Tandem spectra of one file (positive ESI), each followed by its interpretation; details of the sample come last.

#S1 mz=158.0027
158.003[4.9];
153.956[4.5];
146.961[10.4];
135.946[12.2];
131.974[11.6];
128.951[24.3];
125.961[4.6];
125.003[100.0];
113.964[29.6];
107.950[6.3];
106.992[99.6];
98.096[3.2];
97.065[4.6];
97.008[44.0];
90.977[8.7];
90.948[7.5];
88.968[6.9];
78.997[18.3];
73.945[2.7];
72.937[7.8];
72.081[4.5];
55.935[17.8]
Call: Unknown. Retention time: 3.0 min.

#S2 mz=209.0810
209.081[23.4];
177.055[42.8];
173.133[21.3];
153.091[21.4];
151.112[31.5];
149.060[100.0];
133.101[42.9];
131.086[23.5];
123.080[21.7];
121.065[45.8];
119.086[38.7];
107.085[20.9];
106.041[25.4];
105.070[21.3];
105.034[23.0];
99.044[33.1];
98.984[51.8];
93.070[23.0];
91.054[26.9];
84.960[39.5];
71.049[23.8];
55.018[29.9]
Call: [M+H]+ of C11H12O4: Sinapaldehyde, COc1cc(C=CC=O)cc(OC)c1O, or an isomer much like it. (p = 0.92). Retention time: 3.0 min.
Candidates for C11H12O4 [M+H]+, with the chance of each: Sinapaldehyde, COc1cc(C=CC=O)cc(OC)c1O, p=0.36; something else, p=0.64
Peak assignments: 209.081 = C11H13O4+ (precursor); 177.055 = C10H9O3+ loss of CH4O; 153.091 = C9H13O2+ loss of C2O2; 149.060 = C9H9O2+ loss of C2H4O2; 131.086 = C10H11+ loss of CH2O4; 123.080 = C8H11O+ loss of C3H2O3; 121.065 = C8H9O+ loss of C3H4O3; 119.086 = C9H11+ loss of C2H2O4; 107.085 = C8H11+; 106.041 = C7H6O+•; 105.070 = C8H9+; 105.034 = C7H5O+; 99.044 = C5H7O2+; 93.070 = C7H9+; 91.054 = C7H7+; 71.049 = C4H7O+; 55.018 = C3H3O+

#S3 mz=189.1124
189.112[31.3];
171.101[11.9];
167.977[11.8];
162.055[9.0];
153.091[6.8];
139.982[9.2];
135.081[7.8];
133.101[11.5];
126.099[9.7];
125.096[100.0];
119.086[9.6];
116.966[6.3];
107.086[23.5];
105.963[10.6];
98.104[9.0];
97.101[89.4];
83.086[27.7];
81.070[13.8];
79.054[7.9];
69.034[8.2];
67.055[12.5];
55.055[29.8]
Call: C9H17O4+; most likely C9H16O4 as [M+H]+. No structure assigned. (p = 0.96). Retention time: 3.1 min.
Candidates for C9H16O4 [M+H]+, with the chance of each: Azelaic acid, O=C(O)CCCCCCCC(=O)O, p=0.50; 3-ethylheptanedioic acid, CCC(CCCC(=O)O)CC(=O)O, p=0.03; 3,4-dimethylheptanedioic acid, CC(CCC(=O)O)C(C)CC(=O)O, p=0.03; something else, p=0.44
Peak assignments: 189.112 = C9H17O4+ (precursor); 171.101 = C9H15O3+ loss of H2O; 153.091 = C9H13O2+ loss of 2 H2O; 135.081 = C9H11O+ loss of 3 H2O; 125.096 = C8H13O+ loss of CH2O2 + H2O; 107.086 = C8H11+ loss of CH6O4; 97.101 = C7H13+ loss of C2H4O4; 83.086 = C6H11+; 81.070 = C6H9+; 79.054 = C6H7+; 69.034 = C4H5O+; 67.055 = C5H7+; 55.055 = C4H7+

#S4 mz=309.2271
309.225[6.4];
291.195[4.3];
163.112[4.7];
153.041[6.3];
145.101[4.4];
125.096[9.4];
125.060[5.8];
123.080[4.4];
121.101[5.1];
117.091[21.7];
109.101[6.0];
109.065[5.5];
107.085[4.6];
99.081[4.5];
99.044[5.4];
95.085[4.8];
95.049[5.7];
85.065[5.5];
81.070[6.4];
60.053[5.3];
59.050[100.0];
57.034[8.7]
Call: C15H33O6+; most likely C15H32O6 as [M+H]+. No structure assigned. (p = 0.99). Retention time: 3.1 min.
Candidates for C15H32O6 [M+H]+, with the chance of each: PPG (5), CC(O)COC(C)COC(C)COC(C)COC(C)CO, p=0.30; CC(O)COC(C)COCC(C)OCC(C)OCC(C)O, p=0.06; CC(O)COCC(C)OC(C)COCC(C)OC(C)CO, p=0.03; something else, p=0.61
Peak assignments: 309.225 = C15H33O6+ (precursor); 163.112 = C11H15O+; 145.101 = C11H13+; 125.096 = C8H13O+; 125.060 = C7H9O2+; 123.080 = C8H11O+; 121.101 = C9H13+; 117.091 = C6H13O2+; 109.101 = C8H13+; 109.065 = C7H9O+; 107.085 = C8H11+; 99.081 = C6H11O+; 99.044 = C5H7O2+; 95.085 = C7H11+; 95.049 = C6H7O+; 85.065 = C5H9O+; 81.070 = C6H9+; 59.050 = C3H7O+; 57.034 = C3H5O+

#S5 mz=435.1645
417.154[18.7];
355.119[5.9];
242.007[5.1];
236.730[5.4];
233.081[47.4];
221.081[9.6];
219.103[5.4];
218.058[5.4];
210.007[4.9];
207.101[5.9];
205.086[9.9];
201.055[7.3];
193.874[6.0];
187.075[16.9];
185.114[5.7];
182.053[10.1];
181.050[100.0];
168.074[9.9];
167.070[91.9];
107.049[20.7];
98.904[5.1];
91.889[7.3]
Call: C22H27O9+; most likely C22H26O9 as [M+H]+. No structure assigned. Class: Furanoid lignans. (p = 0.94). Retention time: 3.1 min.
Candidates for C22H26O9 [M+H]+, with the chance of each: Ciwujiatone, COc1cc(C(=O)C2COC(c3cc(OC)c(O)c(OC)c3)C2CO)cc(OC)c1O, p=0.45; COc1cc(C2OCC3C2COC3(O)c2cc(OC)c(O)c(OC)c2)cc(OC)c1O (in silico), p=0.03; something else, p=0.52
Peak assignments: 417.154 = C22H25O8+ loss of H2O; 355.119 = C20H19O6+ loss of C2H8O3; 233.081 = C13H13O4+; 221.081 = C12H13O4+; 207.101 = C12H15O3+; 205.086 = C12H13O3+; 201.055 = C12H9O3+; 187.075 = C12H11O2+; 181.050 = C9H9O4+; 167.070 = C9H11O3+; 107.049 = C7H7O+

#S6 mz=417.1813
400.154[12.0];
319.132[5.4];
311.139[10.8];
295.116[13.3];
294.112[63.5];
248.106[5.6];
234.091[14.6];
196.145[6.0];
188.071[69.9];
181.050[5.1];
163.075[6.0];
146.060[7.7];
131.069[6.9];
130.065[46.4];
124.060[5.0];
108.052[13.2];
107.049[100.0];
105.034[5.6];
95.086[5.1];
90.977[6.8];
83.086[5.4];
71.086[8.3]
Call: C25H25N2O4+; most likely C25H24N2O4 as [M+H]+. No structure assigned. (p = 0.96). Retention time: 3.2 min.
Peak assignments: 400.154 = C25H22NO4+ loss of NH3; 319.132 = C21H19O3+ loss of C4H6N2O; 311.139 = C18H19N2O3+; 294.112 = C18H16NO3+; 248.106 = C17H14NO+; 234.091 = C16H12NO+; 188.071 = C11H10NO2+; 181.050 = C9H9O4+; 163.075 = C10H11O2+; 146.060 = C9H8NO+; 130.065 = C9H8N+; 124.060 = C3H10NO4+; 107.049 = C7H7O+; 105.034 = C7H5O+; 95.086 = C7H11+; 83.086 = C6H11+; 71.086 = C5H11+

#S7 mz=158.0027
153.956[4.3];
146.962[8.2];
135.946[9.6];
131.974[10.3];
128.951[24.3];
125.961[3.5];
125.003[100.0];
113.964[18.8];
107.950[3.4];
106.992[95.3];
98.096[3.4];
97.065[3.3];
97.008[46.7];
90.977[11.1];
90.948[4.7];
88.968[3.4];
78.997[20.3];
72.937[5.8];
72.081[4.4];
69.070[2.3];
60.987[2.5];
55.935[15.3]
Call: No annotation. Retention time: 3.4 min.

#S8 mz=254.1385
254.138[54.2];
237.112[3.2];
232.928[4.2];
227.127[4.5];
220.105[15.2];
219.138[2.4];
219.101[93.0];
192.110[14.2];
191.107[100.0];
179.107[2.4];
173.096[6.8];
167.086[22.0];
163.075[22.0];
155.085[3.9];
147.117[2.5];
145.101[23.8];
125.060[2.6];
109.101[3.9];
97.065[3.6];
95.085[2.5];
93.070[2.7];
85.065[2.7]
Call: C13H16O4, seen as [M+NH4]+; assigned to Ibuprofen carboxy acid, CC(Cc1ccc(C(C)C(=O)O)cc1)C(=O)O. Class: Phenylpropanoic acids. (p = 0.90). Retention time: 3.5 min.
Candidates for C13H16O4 [M+NH4]+, with the chance of each: Ibuprofen carboxy acid, CC(Cc1ccc(C(C)C(=O)O)cc1)C(=O)O, p=0.90; something else, p=0.10
Peak assignments: 254.138 = C13H20NO4+ (precursor); 227.127 = C12H19O4+ loss of HCN; 219.101 = C13H15O3+ loss of H2O + NH3; 191.107 = C12H15O2+ loss of CH5NO2; 173.096 = C12H13O+ loss of CH7NO3; 163.075 = C10H11O2+ loss of C3H9NO2; 145.101 = C11H13+

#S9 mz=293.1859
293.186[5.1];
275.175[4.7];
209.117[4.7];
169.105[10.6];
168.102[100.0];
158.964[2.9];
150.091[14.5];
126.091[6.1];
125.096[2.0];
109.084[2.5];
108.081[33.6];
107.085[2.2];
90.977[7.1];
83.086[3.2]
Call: Ion formula C16H25N2O3+; adduct and structure open. (p = 0.98). Retention time: 3.6 min.
Peak assignments: 293.186 = C16H25N2O3+ (precursor); 275.175 = C16H23N2O2+ loss of H2O; 209.117 = C12H17O3+ loss of C4H8N2; 168.102 = C9H14NO2+; 150.091 = C9H12NO+; 126.091 = C7H12NO+; 108.081 = C7H10N+

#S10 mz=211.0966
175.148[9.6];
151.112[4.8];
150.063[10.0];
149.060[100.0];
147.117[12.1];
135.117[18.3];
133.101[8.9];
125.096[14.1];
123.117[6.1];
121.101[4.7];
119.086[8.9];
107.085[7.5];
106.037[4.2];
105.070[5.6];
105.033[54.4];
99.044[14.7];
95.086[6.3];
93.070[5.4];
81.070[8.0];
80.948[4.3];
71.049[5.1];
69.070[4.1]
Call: C11H15O4+; most likely C11H14O4 as [M+H]+. No structure assigned. Class: Benzene and substituted derivatives. (p = 0.97). Retention time: 3.6 min.
Candidates for C11H14O4 [M+H]+, with the chance of each: 2-(2-Hydroxyethoxy)ethyl benzoate, O=C(OCCOCCO)c1ccccc1, p=0.37; something else, p=0.63
Peak assignments: 149.060 = C9H9O2+ loss of C2H6O2; 133.101 = C10H13+ loss of CH2O4; 125.096 = C8H13O+ loss of C3H2O3; 123.117 = C9H15+ loss of C2O4; 121.101 = C9H13+ loss of C2H2O4; 119.086 = C9H11+ loss of C2H4O4; 107.085 = C8H11+; 105.070 = C8H9+; 105.033 = C7H5O+; 99.044 = C5H7O2+; 95.086 = C7H11+; 93.070 = C7H9+; 81.070 = C6H9+; 71.049 = C4H7O+; 69.070 = C5H9+

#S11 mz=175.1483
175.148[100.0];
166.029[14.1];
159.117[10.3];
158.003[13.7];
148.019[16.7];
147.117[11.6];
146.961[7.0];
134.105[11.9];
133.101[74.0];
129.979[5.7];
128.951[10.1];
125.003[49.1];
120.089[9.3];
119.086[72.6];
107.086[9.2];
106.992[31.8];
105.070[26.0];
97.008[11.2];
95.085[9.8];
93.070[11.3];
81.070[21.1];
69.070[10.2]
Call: Ion formula C13H19+; adduct and structure open. (p = 1.00). Retention time: 3.7 min.
Peak assignments: 175.148 = C13H19+ (precursor); 159.117 = C12H15+ loss of CH4; 147.117 = C11H15+ loss of C2H4; 133.101 = C10H13+ loss of C3H6; 119.086 = C9H11+ loss of C4H8; 107.086 = C8H11+ loss of C5H8; 105.070 = C8H9+ loss of C5H10; 95.085 = C7H11+ loss of C6H8; 93.070 = C7H9+ loss of C6H10; 81.070 = C6H9+ loss of C7H10; 69.070 = C5H9+

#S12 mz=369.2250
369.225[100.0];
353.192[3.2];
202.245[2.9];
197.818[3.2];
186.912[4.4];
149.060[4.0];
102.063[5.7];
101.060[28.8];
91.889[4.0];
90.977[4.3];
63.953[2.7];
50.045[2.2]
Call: C18H34NaO6+; most likely C18H34O6 as [M+Na]+. No structure assigned. This ion alone may not settle the call. (p = 0.91). Retention time: 3.8 min.
Peak assignments: 369.225 = C18H34NaO6+ (precursor); 149.060 = C9H9O2+; 101.060 = C5H9O2+

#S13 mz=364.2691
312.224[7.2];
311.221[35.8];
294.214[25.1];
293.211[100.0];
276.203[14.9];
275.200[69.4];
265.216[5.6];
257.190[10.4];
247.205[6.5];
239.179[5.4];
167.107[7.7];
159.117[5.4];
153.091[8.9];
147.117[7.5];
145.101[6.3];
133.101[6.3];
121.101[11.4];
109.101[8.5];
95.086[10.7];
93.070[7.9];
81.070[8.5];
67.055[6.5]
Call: C18H38NO6+; most likely C18H34O6 as [M+NH4]+. No structure assigned. Class: Fatty Acyls. (p = 0.97). Retention time: 3.8 min.
Candidates for C18H34O6 [M+NH4]+, with the chance of each: Phloionic acid, O=C(O)CCCCCCCC(O)C(O)CCCCCCCC(=O)O, p=0.46; something else, p=0.54
Peak assignments: 311.221 = C18H31O4+ loss of 2 H2O + NH3; 293.211 = C18H29O3+ loss of H9NO3; 275.200 = C18H27O2+ loss of H11NO4; 265.216 = C17H29O2+ loss of CH9NO4; 247.205 = C17H27O+; 167.107 = C10H15O2+; 159.117 = C12H15+; 153.091 = C9H13O2+; 147.117 = C11H15+; 145.101 = C11H13+; 133.101 = C10H13+; 121.101 = C9H13+; 109.101 = C8H13+; 95.086 = C7H11+; 93.070 = C7H9+; 81.070 = C6H9+; 67.055 = C5H7+

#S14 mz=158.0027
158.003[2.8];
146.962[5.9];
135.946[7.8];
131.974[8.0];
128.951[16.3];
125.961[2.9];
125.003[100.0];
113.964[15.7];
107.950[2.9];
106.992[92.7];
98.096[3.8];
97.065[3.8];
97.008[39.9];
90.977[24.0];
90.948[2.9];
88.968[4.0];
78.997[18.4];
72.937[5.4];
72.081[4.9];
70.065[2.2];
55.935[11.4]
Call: No confident match or formula. Retention time: 3.8 min.

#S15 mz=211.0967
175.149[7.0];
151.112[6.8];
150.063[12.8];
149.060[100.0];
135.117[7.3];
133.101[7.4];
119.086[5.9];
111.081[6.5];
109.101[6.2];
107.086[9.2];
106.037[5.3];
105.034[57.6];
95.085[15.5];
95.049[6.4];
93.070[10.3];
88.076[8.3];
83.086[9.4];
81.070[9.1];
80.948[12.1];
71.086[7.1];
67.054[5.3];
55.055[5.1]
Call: C11H15O4+; most likely C11H14O4 as [M+H]+. No structure assigned. Class: Benzene and substituted derivatives. (p = 0.99). Retention time: 4.1 min.
Candidates for C11H14O4 [M+H]+, with the chance of each: 2-(2-Hydroxyethoxy)ethyl benzoate, O=C(OCCOCCO)c1ccccc1, p=0.44; something else, p=0.56
Peak assignments: 149.060 = C9H9O2+ loss of C2H6O2; 133.101 = C10H13+ loss of CH2O4; 119.086 = C9H11+ loss of C2H4O4; 111.081 = C7H11O+; 109.101 = C8H13+; 107.086 = C8H11+; 105.034 = C7H5O+; 95.085 = C7H11+; 95.049 = C6H7O+; 93.070 = C7H9+; 83.086 = C6H11+; 81.070 = C6H9+; 71.086 = C5H11+; 67.054 = C5H7+; 55.055 = C4H7+

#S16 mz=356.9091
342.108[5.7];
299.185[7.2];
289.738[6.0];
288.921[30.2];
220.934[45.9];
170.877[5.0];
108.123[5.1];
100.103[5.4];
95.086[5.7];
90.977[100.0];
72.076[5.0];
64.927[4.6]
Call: No confident match or formula. Retention time: 5.8 min.

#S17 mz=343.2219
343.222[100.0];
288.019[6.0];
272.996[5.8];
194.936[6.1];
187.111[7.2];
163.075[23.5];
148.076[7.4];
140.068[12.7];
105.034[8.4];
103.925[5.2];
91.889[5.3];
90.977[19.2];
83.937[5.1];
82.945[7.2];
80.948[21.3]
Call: Unassigned. Retention time: 6.1 min.

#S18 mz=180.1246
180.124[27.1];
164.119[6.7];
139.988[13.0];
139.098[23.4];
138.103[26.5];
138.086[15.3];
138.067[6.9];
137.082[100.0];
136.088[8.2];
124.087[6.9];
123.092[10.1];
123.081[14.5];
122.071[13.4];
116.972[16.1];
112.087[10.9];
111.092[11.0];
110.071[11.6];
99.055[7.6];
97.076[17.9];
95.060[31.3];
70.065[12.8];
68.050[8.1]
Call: Ion formula C8H14N5+; adduct and structure open. (p = 0.99). Retention time: 7.4 min.
Peak assignments: 180.124 = C8H14N5+ (precursor); 139.098 = C6H11N4+ loss of C2H3N; 138.103 = C7H12N3+ loss of CH2N2; 137.082 = C6H9N4+ loss of C2H5N; 136.088 = C7H10N3+ loss of CH4N2; 124.087 = C6H10N3+ loss of C2H4N2; 123.092 = C7H11N2+ loss of CH3N3; 122.071 = C6H8N3+ loss of C2H6N2; 112.087 = C5H10N3+ loss of C3H4N2; 111.092 = C6H11N2+ loss of C2H3N3; 110.071 = C5H8N3+ loss of C3H6N2; 97.076 = C5H9N2+ loss of C3H5N3; 95.060 = C5H7N2+ loss of C3H7N3; 70.065 = C4H8N+; 68.050 = C4H6N+

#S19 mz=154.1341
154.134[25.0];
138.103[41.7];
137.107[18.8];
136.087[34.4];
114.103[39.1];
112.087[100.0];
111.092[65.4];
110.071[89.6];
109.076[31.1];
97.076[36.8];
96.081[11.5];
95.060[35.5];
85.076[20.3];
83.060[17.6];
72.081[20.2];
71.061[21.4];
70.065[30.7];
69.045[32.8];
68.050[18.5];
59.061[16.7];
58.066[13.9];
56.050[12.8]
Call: C8H16N3+; most likely C8H15N3 as [M+H]+. No structure assigned. (p = 0.84). Retention time: 7.9 min.
Peak assignments: 154.134 = C8H16N3+ (precursor); 138.103 = C7H12N3+ loss of CH4; 137.107 = C8H13N2+ loss of NH3; 114.103 = C5H12N3+ loss of C3H4; 112.087 = C5H10N3+ loss of C3H6; 111.092 = C6H11N2+ loss of C2H5N; 110.071 = C5H8N3+ loss of C3H8; 109.076 = C6H9N2+ loss of C2H7N; 97.076 = C5H9N2+ loss of C3H7N; 96.081 = C6H10N+ loss of C2H6N2; 95.060 = C5H7N2+ loss of C3H9N; 85.076 = C4H9N2+ loss of C4H7N; 83.060 = C4H7N2+ loss of C4H9N; 72.081 = C4H10N+ loss of C4H6N2; 71.061 = C3H7N2+ loss of C5H9N; 70.065 = C4H8N+ loss of C4H8N2; 69.045 = C3H5N2+ loss of C5H11N; 68.050 = C4H6N+ loss of C4H10N2; 59.061 = C2H7N2+ loss of C6H9N; 58.066 = C3H8N+ loss of C5H8N2; 56.050 = C3H6N+ loss of C5H10N2

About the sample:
Source: Homo sapiens
Acquired on: Q Exactive
Run details: method: positive mode, Q Exactive; clinical group: schizophrenia; material: stool
Title: Schizophrenia and aging study
Accession: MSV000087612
